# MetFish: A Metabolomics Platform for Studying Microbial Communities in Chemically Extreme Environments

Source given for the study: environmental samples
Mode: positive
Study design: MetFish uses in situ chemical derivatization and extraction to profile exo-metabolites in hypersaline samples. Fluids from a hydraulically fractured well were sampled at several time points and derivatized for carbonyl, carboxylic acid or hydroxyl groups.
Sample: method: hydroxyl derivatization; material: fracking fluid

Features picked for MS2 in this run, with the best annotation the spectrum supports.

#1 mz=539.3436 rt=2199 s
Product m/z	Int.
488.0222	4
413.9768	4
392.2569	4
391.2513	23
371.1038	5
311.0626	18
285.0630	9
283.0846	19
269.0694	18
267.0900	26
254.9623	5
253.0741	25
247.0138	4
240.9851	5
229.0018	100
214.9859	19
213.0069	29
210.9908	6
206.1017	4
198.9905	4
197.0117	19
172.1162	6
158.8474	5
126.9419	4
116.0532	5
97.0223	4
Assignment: Not annotated.

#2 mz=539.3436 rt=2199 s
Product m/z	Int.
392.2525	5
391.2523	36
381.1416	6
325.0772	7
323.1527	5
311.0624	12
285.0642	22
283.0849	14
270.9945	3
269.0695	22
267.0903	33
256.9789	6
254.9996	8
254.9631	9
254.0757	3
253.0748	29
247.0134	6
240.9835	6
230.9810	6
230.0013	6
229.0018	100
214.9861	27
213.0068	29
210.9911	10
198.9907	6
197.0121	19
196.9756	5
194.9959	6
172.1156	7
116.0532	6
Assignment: Not annotated.

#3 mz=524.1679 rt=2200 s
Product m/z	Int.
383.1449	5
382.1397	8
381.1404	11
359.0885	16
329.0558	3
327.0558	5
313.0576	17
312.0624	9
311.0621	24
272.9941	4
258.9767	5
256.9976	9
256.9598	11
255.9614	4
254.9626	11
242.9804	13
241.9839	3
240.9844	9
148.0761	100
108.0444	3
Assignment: Unassigned.

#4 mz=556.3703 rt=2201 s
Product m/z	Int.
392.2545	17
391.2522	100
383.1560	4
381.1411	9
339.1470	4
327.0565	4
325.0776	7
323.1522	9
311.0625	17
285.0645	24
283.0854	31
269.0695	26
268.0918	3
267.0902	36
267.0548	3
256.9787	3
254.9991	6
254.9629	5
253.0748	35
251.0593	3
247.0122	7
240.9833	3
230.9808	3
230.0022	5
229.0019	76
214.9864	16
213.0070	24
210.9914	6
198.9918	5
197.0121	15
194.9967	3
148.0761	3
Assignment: Unassigned.

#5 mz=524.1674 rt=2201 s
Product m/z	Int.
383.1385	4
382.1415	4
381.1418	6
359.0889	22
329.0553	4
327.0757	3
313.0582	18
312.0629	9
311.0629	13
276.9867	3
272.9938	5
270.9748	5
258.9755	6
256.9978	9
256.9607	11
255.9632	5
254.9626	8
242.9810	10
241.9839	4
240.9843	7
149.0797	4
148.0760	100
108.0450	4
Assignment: No annotation.

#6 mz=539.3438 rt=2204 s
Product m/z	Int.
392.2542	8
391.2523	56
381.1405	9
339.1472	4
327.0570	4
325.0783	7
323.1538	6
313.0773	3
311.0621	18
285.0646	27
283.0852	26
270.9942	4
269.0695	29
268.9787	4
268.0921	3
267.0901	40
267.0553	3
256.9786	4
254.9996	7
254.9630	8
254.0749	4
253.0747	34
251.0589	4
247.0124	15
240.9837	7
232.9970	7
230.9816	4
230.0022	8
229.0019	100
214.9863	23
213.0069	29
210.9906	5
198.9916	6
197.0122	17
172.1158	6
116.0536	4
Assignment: Unassigned.

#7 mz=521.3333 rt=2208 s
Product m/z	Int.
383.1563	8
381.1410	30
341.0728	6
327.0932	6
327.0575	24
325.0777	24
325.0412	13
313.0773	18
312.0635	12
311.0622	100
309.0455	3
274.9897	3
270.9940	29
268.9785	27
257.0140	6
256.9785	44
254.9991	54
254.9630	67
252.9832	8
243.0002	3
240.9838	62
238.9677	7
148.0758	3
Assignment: Unknown.

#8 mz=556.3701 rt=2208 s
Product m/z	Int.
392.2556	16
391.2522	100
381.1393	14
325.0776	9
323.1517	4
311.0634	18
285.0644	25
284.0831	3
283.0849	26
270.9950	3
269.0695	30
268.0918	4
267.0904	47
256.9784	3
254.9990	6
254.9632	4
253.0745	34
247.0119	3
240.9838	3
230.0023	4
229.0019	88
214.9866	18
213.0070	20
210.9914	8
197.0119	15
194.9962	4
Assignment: Not annotated.
